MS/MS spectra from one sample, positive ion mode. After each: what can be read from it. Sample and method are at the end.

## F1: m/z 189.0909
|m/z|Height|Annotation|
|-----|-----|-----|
|189.0905|681|C12H13O2+ precursor|
|171.0805|55|C12H11O+ (H2O lost)|
|161.0959|999|C11H13O+ (CO lost)|
|147.0803|146|C10H11O+ (C2H2O lost)|
|145.1013|111|C11H13+ (CO2 lost)|
|145.0646|53|C10H9O+ (C2H4O lost)|
|143.0854|247|C11H11+ (CH2O2 lost)|
|133.1010|290|C10H13+ (C2O2 lost)|
|133.0646|97|C9H9O+ (C3H4O lost)|
|129.0697|49|C10H9+ (C2H4O2 lost)|
|128.0621|123|C10H8+•|
|119.0857|156|C9H11+ (C3H2O2 lost)|
|117.0700|163|C9H9+ (C3H4O2 lost)|
|115.0543|65|C9H7+ (C3H6O2 lost)|
|105.0698|276|C8H9+ (C4H4O2 lost)|
|91.0633|85||
|79.0542|70|C6H7+|
|67.0542|51|C5H7+|
Annotation: The ion is C12H13O2+. Retention time: 4.0 min.

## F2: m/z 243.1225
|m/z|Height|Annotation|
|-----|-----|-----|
|243.1229|65|C12H19O5+ precursor|
|225.1118|227|C12H17O4+ (H2O lost)|
|207.1013|221|C12H15O3+ (2 H2O lost)|
|189.0909|123|C12H13O2+ (3 H2O lost)|
|179.1065|769|C11H15O2+ (CH2O2 + H2O lost)|
|165.0909|403|C10H13O2+ (C2H6O3 lost)|
|161.0959|310|C11H13O+ (CH6O4 lost)|
|147.0802|65|C10H11O+ (C2H8O4 lost)|
|137.0960|253|C9H13O+|
|133.1010|206|C10H13+|
|130.0864|42||
|125.0596|84|C7H9O2+|
|119.0855|999|C9H11+|
|117.0697|77|C9H9+|
|105.0698|47|C8H9+|
Annotation: The ion is C12H19O5+. Retention time: 4.0 min.

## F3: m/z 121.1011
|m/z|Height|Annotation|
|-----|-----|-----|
|121.1010|999|C9H13+ precursor|
|95.0490|50||
|93.0698|766|C7H9+ (C2H4 lost)|
|79.0541|739|C6H7+ (C3H6 lost)|
|67.0542|426|C5H7+ (C4H6 lost)|
|55.0544|52|C4H7+ (C5H6 lost)|
Annotation: The ion is C9H13+. Retention time: 3.9 min.

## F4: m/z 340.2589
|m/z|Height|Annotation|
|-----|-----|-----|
|340.2586|999|C18H34N3O3+ precursor|
|322.2481|446|C18H32N3O2+ (H2O lost)|
|226.1901|78|C12H24N3O+|
|213.1959|279|C12H25N2O+|
|209.1645|127|C12H21N2O+|
|196.1692|113|C12H22NO+|
|117.1384|42|C6H17N2+|
|116.0705|38|C5H10NO2+|
|114.0912|265|C6H12NO+|
|113.1071|77|C6H13N2+|
|100.1119|640|C6H14N+|
|96.0806|132|C6H10N+|
|86.0599|76|C4H8NO+|
|84.0805|42|C5H10N+|
|83.0854|90|C6H11+|
|70.0649|58|C4H8N+|
|69.0698|157|C5H9+|
|55.0544|97|C4H7+|
Annotation: Likely formula C18H33N3O3 ([M+H]+, ion C18H34N3O3+). Retention time: 4.0 min.
Structure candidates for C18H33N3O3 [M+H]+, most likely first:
- O=C1CCCCCNC(=O)CCCCCNC(=O)CCCCCN1 0.23
- O=C1CCCCCNC(=O)CCCCC(=O)NCCCCCCN1 (in silico) 0.13
- none of these 0.64

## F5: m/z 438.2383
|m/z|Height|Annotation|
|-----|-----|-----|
|438.2382|416|C25H32N3O4+ precursor|
|292.2014|262|C16H26N3O2+|
|275.1743|52|C16H23N2O2+|
|274.1900|53|C16H24N3O+|
|204.1017|454|C12H14NO2+|
|203.1177|45|C12H15N2O+|
|147.0438|999|C9H7O2+|
|119.0490|223|C8H7O+|
|72.0807|261|C4H10N+|
Annotation: C25H31N3O4, [M+H]+: Dicoumaroyl Spermidine or an isomer (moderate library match). O=C(C=Cc1ccc(O)cc1)NCCCCNCCCNC(=O)C=Cc1ccc(O)cc1. Retention time: 4.0 min.

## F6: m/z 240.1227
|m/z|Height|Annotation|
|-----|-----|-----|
|240.1226|999|C12H18NO4+ precursor|
|222.1122|41|C12H16NO3+ (H2O lost)|
|194.1175|503|C11H16NO2+ (CH2O2 lost)|
|194.0805|30|C10H12NO3+ (C2H6O lost)|
|152.0708|80|C8H10NO2+ (C4H8O2 lost)|
|138.0550|91|C7H8NO2+|
|126.0549|318|C6H8NO2+|
|125.0596|26|C7H9O2+|
|108.0446|26|C6H6NO+|
|73.0282|29|C3H5O2+|
|69.0698|41|C5H9+|
Annotation: Likely formula C12H17NO4 ([M+H]+, ion C12H18NO4+). Class: Carboxylic acids and derivatives. Retention time: 3.8 min.
Structure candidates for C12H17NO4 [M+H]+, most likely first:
- Cc1c(O)c(=O)ccn1C(CC(C)C)C(=O)O 0.14
- Cc1cc(O)cc(=O)n1C(CC(C)C)C(=O)O 0.10
- CCC(C)C(C(=O)O)n1ccc(=O)c(O)c1C 0.04
- none of these 0.72

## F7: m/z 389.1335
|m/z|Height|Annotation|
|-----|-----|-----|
|389.1316|97|C19H21N2O7+ precursor|
|224.0550|999|C10H10NO5+|
|178.0498|138|C9H8NO3+|
|164.0340|759|C8H6NO3+|
|152.0702|47|C8H10NO2+|
|150.0547|100|C8H8NO2+|
|136.0392|181|C7H6NO2+|
|126.0549|116|C6H8NO2+|
|122.0600|51|C7H8NO+|
|84.0807|49|C5H10N+|
Annotation: Likely formula C19H20N2O7 ([M+H]+, ion C19H21N2O7+). Class: Carboxylic acids and derivatives. Retention time: 3.8 min.

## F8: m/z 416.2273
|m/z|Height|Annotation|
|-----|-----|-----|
|381.1898|999|C20H29O7+ (H2O + NH3 lost)|
|363.1793|326|C20H27O6+ (2 H2O + NH3 lost)|
|345.1688|286|C20H25O5+ (H9NO3 lost)|
|317.1773|311||
|299.1640|97|C19H23O3+|
|289.1783|239|C18H25O3+|
|271.1685|262|C18H23O2+|
|245.1893|86|C17H25O+|
|243.1743|109|C17H23O+|
|227.1789|93|C17H23+|
|119.0854|179|C9H11+|
|109.1013|111|C8H13+|
|105.0698|92|C8H9+|
|86.0962|143||
|84.0807|97||
|81.0697|99|C6H9+|
|72.0807|135||
|70.0650|201||
Annotation: The ion is C20H34NO8+. Retention time: 3.9 min.

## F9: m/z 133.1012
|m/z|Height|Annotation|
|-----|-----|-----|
|133.1011|999|C10H13+ precursor|
|131.0854|51||
|105.0698|977|C8H9+ (C2H4 lost)|
|88.0214|45||
|87.0997|83||
|79.0542|91|C6H7+ (C4H6 lost)|
|73.0476|51||
|72.0444|39||
|67.0542|85|C5H7+ (C5H6 lost)|
|55.0544|68|C4H7+ (C6H6 lost)|
Annotation: The ion is C10H13+. Retention time: 4.0 min.

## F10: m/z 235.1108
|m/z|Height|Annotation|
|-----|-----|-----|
|235.1107|999|C9H19N2O3S+ precursor|
|217.0975|165||
|164.0737|94|C6H14NO2S+ (C3H5NO lost)|
|158.0812|642|C7H12NO3+ (C2H7NS lost)|
|149.0742|577|C5H13N2OS+ (C4H6O2 lost)|
|147.0473|110|C6H11O2S+ (C3H8N2O lost)|
|140.0706|94|C7H10NO2+ (C2H9NOS lost)|
|132.0478|123|C5H10NOS+|
|131.0633|102|C5H11N2S+|
|120.0478|98|C4H10NOS+|
|116.0703|202|C5H10NO2+|
|102.0373|285|C4H8NS+|
|87.0440|172|C4H7O2+|
|86.0599|95|C4H8NO+|
|78.0372|239|C2H8NS+|
|72.0443|157|C3H6NO+|
|69.0335|114|C4H5O+|
|61.0108|116|C2H5S+|
Annotation: Likely formula C9H18N2O3S ([M+H]+, ion C9H19N2O3S+). Retention time: 3.9 min.
Structure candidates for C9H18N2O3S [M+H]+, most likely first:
- CC(O)CC(=O)NCCC(=O)NCCS (in silico) 0.13
- none of these 0.87

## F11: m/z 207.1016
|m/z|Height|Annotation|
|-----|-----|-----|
|207.1010|242|C12H15O3+ precursor|
|189.0907|348|C12H13O2+ (H2O lost)|
|179.1064|259|C11H15O2+ (CO lost)|
|163.1116|146|C11H15O+ (CO2 lost)|
|161.0959|999|C11H13O+ (CH2O2 lost)|
|147.0806|103|C10H11O+ (C2H4O2 lost)|
|143.0854|162|C11H11+ (CH2O2 + H2O lost)|
|135.0802|84||
|133.1010|385|C10H13+ (C2H2O3 lost)|
|125.0596|313||
|119.0854|728|C9H11+ (C3H4O3 lost)|
|117.0698|218|C9H9+ (C3H6O3 lost)|
|109.0282|86||
|107.0490|61|C7H7O+|
|105.0698|340|C8H9+|
|93.0698|86|C7H9+|
|79.0541|148|C6H7+|
|67.0542|79|C5H7+|
Annotation: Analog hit: 2-Methyl-3-methoxy-4-phenylbutyric acid | COC(Cc1ccccc1)C(C)C(=O)O | [M+H]+ | delta -2.0157 | -H2. That gives C12H14O3 ([M+H]+). The formula is firmer than the structure. Retention time: 4.0 min.

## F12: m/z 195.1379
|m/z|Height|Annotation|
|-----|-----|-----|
|195.1380|110|C12H19O2+ precursor|
|177.1272|77|C12H17O+ (H2O lost)|
|149.1328|87|C11H17+ (CH2O2 lost)|
|135.1167|999|C10H15+ (C2H4O2 lost)|
|133.1012|107|C10H13+ (C2H6O2 lost)|
|133.0858|71||
|107.0854|124|C8H11+ (C4H8O2 lost)|
|97.0648|50|C6H9O+ (C6H10O lost)|
|95.0853|62|C7H11+|
|93.0697|266|C7H9+|
|89.0596|242||
|83.0489|73|C5H7O+|
|81.0698|131|C6H9+|
|79.0541|223|C6H7+|
|67.0542|85|C5H7+|
|55.0544|45|C4H7+|
Annotation: The ion is C12H19O2+. Retention time: 4.0 min.

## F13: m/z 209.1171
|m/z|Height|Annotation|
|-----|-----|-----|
|209.1169|544|C12H17O3+ precursor|
|191.1065|831|C12H15O2+ (H2O lost)|
|163.1116|999|C11H15O+ (CH2O2 lost)|
|149.0960|653|C10H13O+ (C2H4O2 lost)|
|145.1011|469|C11H13+ (CH2O2 + H2O lost)|
|135.1166|357|C10H15+ (C2H2O3 lost)|
|131.0854|717|C10H11+ (C2H6O3 lost)|
|121.1011|799|C9H13+ (C3H4O3 lost)|
|121.0647|185|C8H9O+ (C4H8O2 lost)|
|119.0855|242|C9H11+ (C3H6O3 lost)|
|107.0854|386|C8H11+|
|107.0489|109|C7H7O+|
|105.0698|162|C8H9+|
|93.0698|400|C7H9+|
|81.0697|110|C6H9+|
|79.0541|412|C6H7+|
|71.0491|126|C4H7O+|
|67.0543|140|C5H7+|
Annotation: The ion is C12H17O3+. Retention time: 4.0 min.

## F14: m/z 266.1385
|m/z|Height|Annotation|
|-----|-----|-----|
|266.1388|128|C14H20NO4+ precursor|
|118.0861|297|C5H12NO2+|
|107.0490|443|C7H7O+|
|100.0756|999|C5H10NO+|
|87.0440|105|C4H7O2+|
|72.0807|84|C4H10N+|
Annotation: The ion is C14H20NO4+. Retention time: 4.1 min.

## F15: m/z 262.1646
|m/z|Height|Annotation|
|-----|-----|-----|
|245.1386|48|C12H21O5+ (NH3 lost)|
|244.1555|45||
|227.1274|794|C12H19O4+ (H2O + NH3 lost)|
|209.1166|183|C12H17O3+ (2 H2O + NH3 lost)|
|191.1067|219|C12H15O2+ (H9NO3 lost)|
|181.1218|105|C11H17O2+ (CH7NO3 lost)|
|163.1116|226|C11H15O+ (CH9NO4 lost)|
|149.0960|48|C10H13O+|
|135.1167|67|C10H15+|
|131.0853|48|C10H11+|
|121.1010|999|C9H13+|
|119.0853|54|C9H11+|
|109.1007|40|C8H13+|
|93.0697|72|C7H9+|
|81.0697|50|C6H9+|
|67.0542|48|C5H7+|
|62.0602|48||
Annotation: The ion is C12H24NO5+. Retention time: 3.9 min.

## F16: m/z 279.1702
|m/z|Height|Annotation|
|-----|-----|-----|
|279.1698|99|C15H23N2O3+ precursor|
|166.0859|54|C9H12NO2+|
|149.0235|58|C8H5O3+|
|120.0807|579|C8H10N+|
|86.0963|999|C5H12N+|
|69.0699|105|C5H9+|
Annotation: [M+H]+, C15H22N2O3, CC(C)CC(N)C(=O)NC(Cc1ccccc1)C(=O)O, H-Leu-Phe-OH [level 2] A positional isomer or stereoisomer could give the same spectrum. Compound class: Organic acids and derivatives / Carboxylic acids and derivatives. Retention time: 3.9 min.

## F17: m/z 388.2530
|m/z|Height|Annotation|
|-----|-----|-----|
|371.2268|440|C16H35O9+ (NH3 lost)|
|283.1761|43||
|221.1379|54||
|177.1121|235|C8H17O4+ from *CCOCCOCCOCCO|
|133.0858|551|C6H13O3+ from *CCOCCOCCO|
|89.0596|999|C4H9O2+ from *CCOCCO|
|87.0439|53|C4H7O2+|
Annotation: C16H34O9, seen as [M+NH4]+; assigned to Octaethylene glycol, OCCOCCOCCOCCOCCOCCOCCOCCO. Class: Organooxygen compounds. Retention time: 3.8 min.
Structure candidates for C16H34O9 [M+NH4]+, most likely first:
- Octaethylene glycol, OCCOCCOCCOCCOCCOCCOCCOCCO 0.91
- none of these 0.09

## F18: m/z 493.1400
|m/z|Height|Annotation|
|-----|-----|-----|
|493.1387|74|C19H30N2O9PS+ precursor|
|395.1626|999|C19H27N2O5S+ (H3PO4 lost)|
|359.1022|80|C11H24N2O7PS+|
|261.1262|229||
|184.0966|96|C9H14NO3+|
|175.0531|57||
|159.0585|222|C6H11N2OS+|
|142.0863|190|C7H12NO2+|
|132.0476|179|C5H10NOS+|
|124.0757|79|C7H10NO+|
|114.0372|62|C5H8NS+|
|107.0490|654|C7H7O+|
|99.0552|125|C4H7N2O+|
|88.0214|127|C3H6NS+|
|85.0646|61|C5H9O+|
|84.0806|45|C5H10N+|
|72.0807|44|C4H10N+|
|72.0443|150|C3H6NO+|
Annotation: Likely formula C19H29N2O9PS ([M+H]+, ion C19H30N2O9PS+). Retention time: 4.1 min.
Structure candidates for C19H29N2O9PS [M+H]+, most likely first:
- CC(C)(COP(=O)(O)O)C(O)C(=O)NCCC(=O)NCCSC(=O)Cc1ccc(O)cc1 (in silico) 0.19
- none of these 0.81

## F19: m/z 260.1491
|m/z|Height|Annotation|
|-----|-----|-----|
|243.1223|283|C12H19O5+ (NH3 lost)|
|225.1118|739|C12H17O4+ (H2O + NH3 lost)|
|207.1013|273|C12H15O3+ (2 H2O + NH3 lost)|
|189.0910|143|C12H13O2+ (H9NO3 lost)|
|179.1065|933|C11H15O2+ (CH7NO3 lost)|
|165.0910|558|C10H13O2+ (C2H9NO3 lost)|
|161.0959|287|C11H13O+ (CH9NO4 lost)|
|147.0801|70|C10H11O+|
|137.0959|269|C9H13O+|
|133.1012|226|C10H13+|
|125.0596|45|C7H9O2+|
|119.0855|999|C9H11+|
|117.0696|67|C9H9+|
|107.0854|42|C8H11+|
|105.0697|56|C8H9+|
Annotation: The ion is C12H22NO5+. Retention time: 4.0 min.

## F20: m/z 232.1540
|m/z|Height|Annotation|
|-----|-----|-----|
|214.1435|999|C11H20NO3+ (H2O lost)|
|196.1330|478|C11H18NO2+ (2 H2O lost)|
|170.1174|47|C9H16NO2+ (C2H6O2 lost)|
|133.1008|45|C10H13+ (CH9NO4 lost)|
|125.0960|70|C8H13O+|
|124.1119|84|C8H14N+|
|107.0853|60|C8H11+|
|97.1012|106|C7H13+|
|83.0853|70|C6H11+|
|81.0697|41|C6H9+|
|79.0540|67|C6H7+|
|72.0805|41|C4H10N+|
|70.0652|84|C4H8N+|
|67.0542|43|C5H7+|
|62.0602|307|C2H8NO+|
|55.0545|126|C4H7+|
Annotation: The ion is C11H22NO4+. Class: Hydroxy acids and derivatives. Retention time: 3.9 min.

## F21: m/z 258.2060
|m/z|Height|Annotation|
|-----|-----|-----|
|258.2059|999|C14H28NO3+ precursor|
|240.1954|479|C14H26NO2+ (H2O lost)|
|222.1849|166|C14H24NO+ (2 H2O lost)|
|126.0219|21||
|105.0698|35||
|95.0854|56||
|81.0697|80|C6H9+|
|70.0651|127|C4H8N+|
|69.0698|22|C5H9+|
|67.0542|29|C5H7+|
|58.0653|29||
|55.0544|23||
Annotation: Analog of swainsonine (OC1CN2CCCC(O)C2C1O); mass difference +84.0939, +C6H12. Formula C14H27NO3, [M+H]+. The formula is firmer than the structure. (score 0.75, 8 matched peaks). Retention time: 3.9 min.

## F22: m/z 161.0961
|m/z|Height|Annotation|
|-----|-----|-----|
|161.0958|999|C11H13O+ precursor|
|143.0853|125|C11H11+ (H2O lost)|
|133.1010|538|C10H13+ (CO lost)|
|133.0646|83|C9H9O+ (C2H4 lost)|
|131.0853|87|C10H11+ (CH2O lost)|
|128.0619|138|C10H8+•|
|119.0854|927|C9H11+ (C2H2O lost)|
|117.0698|835|C9H9+ (C2H4O lost)|
|115.0539|96|C9H7+ (C2H6O lost)|
|105.0698|630|C8H9+ (C3H4O lost)|
|79.0541|133|C6H7+ (C5H6O lost)|
|67.0543|154|C5H7+ (C6H6O lost)|
|55.0545|37|C4H7+|
Annotation: The ion is C11H13O+. Retention time: 4.0 min.

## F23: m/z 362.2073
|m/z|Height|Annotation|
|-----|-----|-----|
|362.2057|106|C19H28N3O4+ precursor|
|263.1390|279|C14H19N2O3+ (C5H9NO lost)|
|247.1436|428|C14H19N2O2+|
|230.1173|103|C14H16NO2+|
|219.1487|71|C13H19N2O+|
|213.1593|45|C11H21N2O2+|
|201.1383|130|C13H17N2+|
|185.1645|49|C10H21N2O+|
|131.0488|62|C9H7O+|
|120.0807|999|C8H10N+|
|116.0704|484|C5H10NO2+|
|103.0542|48|C8H7+|
|100.0755|148|C5H10NO+|
|86.0962|143|C5H12N+|
|84.0807|50|C5H10N+|
|72.0807|218|C4H10N+|
|70.0651|290|C4H8N+|
|56.0496|59|C3H6N+|
Annotation: Likely formula C19H27N3O4 ([M+H]+, ion C19H28N3O4+). Retention time: 3.9 min.
Structure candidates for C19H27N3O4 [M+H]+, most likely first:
- NCCCCC(=O)NC(Cc1ccccc1)C(=O)N1CCCC1C(=O)O (in silico) 0.17
- Val-Phe-Pro, CC(C)C(N)C(=O)NC(Cc1ccccc1)C(=O)N1CCCC1C(=O)O 0.04
- none of these 0.79

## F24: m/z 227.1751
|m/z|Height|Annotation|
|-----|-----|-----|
|227.1749|333|C12H23N2O2+ precursor|
|209.1643|126|C12H21N2O+ (H2O lost)|
|209.1168|300||
|191.1063|378||
|167.1064|137|C10H15O2+ (C2H8N2 lost)|
|163.1114|300|C11H15O+ (CH8N2O lost)|
|149.0959|288|C10H13O+ (C2H10N2O lost)|
|145.1010|174|C11H13+ (CH10N2O2 lost)|
|131.0853|272|C10H11+ (C2H12N2O2 lost)|
|121.1010|999|C9H13+|
|119.0853|134|C9H11+|
|107.0853|144|C8H11+|
|100.1119|769|C6H14N+|
|93.0698|154|C7H9+|
|85.0646|399|C5H9O+|
|79.0541|150|C6H7+|
|67.0542|134|C5H7+|
|55.0544|117|C4H7+|
Annotation: Tentative composition C12H23N2O2+. Retention time: 3.9 min.

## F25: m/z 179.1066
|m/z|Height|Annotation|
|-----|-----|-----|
|179.1064|202|C11H15O2+ precursor|
|161.0959|120|C11H13O+ (H2O lost)|
|137.0960|126|C9H13O+ (C2H2O lost)|
|133.1011|272|C10H13+ (CH2O2 lost)|
|119.0855|999|C9H11+ (C2H4O2 lost)|
|117.0698|63|C9H9+ (C2H6O2 lost)|
|105.0698|85|C8H9+ (C3H6O2 lost)|
Annotation: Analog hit: 3-hydroxy-4,6-nonadienoic acid | CCC=CC=CC(O)CC(=O)O | [M+H-H2O]+ | delta +26.0157 | +C2H2. That gives C11H15O2+. Likely change: C2H2 more (two carbons and a double bond). Treat the relationship as a lead only. Co-elutes with F19, which gives this ion as a fragment: possibly formed in the source. Retention time: 4.1 min.

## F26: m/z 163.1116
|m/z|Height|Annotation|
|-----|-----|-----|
|163.1114|999|C11H15O+ precursor|
|145.1009|208|C11H13+ (H2O lost)|
|145.0479|75||
|135.1166|418|C10H15+ (CO lost)|
|135.0806|32|C9H11O+ (C2H4 lost)|
|121.1010|113|C9H13+ (C2H2O lost)|
|121.0647|31|C8H9O+ (C3H6 lost)|
|119.0854|430|C9H11+ (C2H4O lost)|
|117.0695|95|C9H9+ (C2H6O lost)|
|117.0531|66||
|107.0854|259|C8H11+ (C3H4O lost)|
|105.0698|61|C8H9+ (C3H6O lost)|
|95.0492|40|C6H7O+ (C5H8 lost)|
|93.0697|411|C7H9+ (C4H6O lost)|
|81.0697|109|C6H9+ (C5H6O lost)|
|79.0541|350|C6H7+ (C5H8O lost)|
|67.0542|98|C5H7+ (C6H8O lost)|
|55.0543|27|C4H7+|
Annotation: The ion is C11H15O+. May be an in-source fragment of F24. Retention time: 3.9 min.

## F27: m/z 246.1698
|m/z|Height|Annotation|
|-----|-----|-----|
|193.1223|95|C12H17O2+ (2 H2O + NH3 lost)|
|133.1010|101|C10H13+|
|87.0996|251||
|86.0963|999|C5H12N+|
|71.0491|54|C4H7O+|
Annotation: The ion is C12H24NO4+. Retention time: 3.8 min.

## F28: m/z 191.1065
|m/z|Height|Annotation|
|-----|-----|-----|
|191.1062|555|C12H15O2+ precursor|
|173.0961|102|C12H13O+ (H2O lost)|
|163.1115|999|C11H15O+ (CO lost)|
|149.0960|224|C10H13O+ (C2H2O lost)|
|147.0803|90|C10H11O+ (C2H4O lost)|
|145.1010|410|C11H13+ (CH2O2 lost)|
|135.1166|392|C10H15+ (C2O2 lost)|
|131.0854|785|C10H11+ (C2H4O2 lost)|
|129.0699|70|C10H9+ (C2H6O2 lost)|
|121.1010|75|C9H13+ (C3H2O2 lost)|
|119.0854|349|C9H11+ (C3H4O2 lost)|
|117.0696|149|C9H9+ (C3H6O2 lost)|
|107.0854|170|C8H11+ (C4H4O2 lost)|
|105.0697|125|C8H9+ (C4H6O2 lost)|
|93.0698|327|C7H9+ (C5H6O2 lost)|
|81.0698|88|C6H9+|
|79.0541|279|C6H7+|
|67.0542|161|C5H7+|
Annotation: The ion is C12H15O2+. Retention time: 3.9 min.

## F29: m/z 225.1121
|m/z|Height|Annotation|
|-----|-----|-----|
|207.1010|57|C12H15O3+ (H2O lost)|
|189.0905|63|C12H13O2+ (2 H2O lost)|
|179.1065|339|C11H15O2+ (CH2O2 lost)|
|165.0909|246|C10H13O2+ (C2H4O2 lost)|
|165.0544|81|C9H9O3+ (C3H8O lost)|
|161.0960|248|C11H13O+ (CH2O2 + H2O lost)|
|147.0802|73|C10H11O+ (C2H6O3 lost)|
|137.0960|305|C9H13O+ (C3H4O3 lost)|
|133.1011|206|C10H13+ (C2H4O4 lost)|
|125.0596|53|C7H9O2+|
|121.0647|55|C8H9O+|
|119.0855|999|C9H11+|
|117.0697|79|C9H9+|
|105.0698|84|C8H9+|
|95.0489|59|C6H7O+|
|94.0730|81||
|93.0698|198|C7H9+|
|79.0541|102|C6H7+|
Annotation: The ion is C12H17O4+. Retention time: 4.1 min.

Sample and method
Source: Mus musculus
Mass spectrometer: Q Exactive
Genotype: heterozygous Baat knockout
Material: feces
Extract: 70% methanol
Study: BAAT knockout mouse metabolome
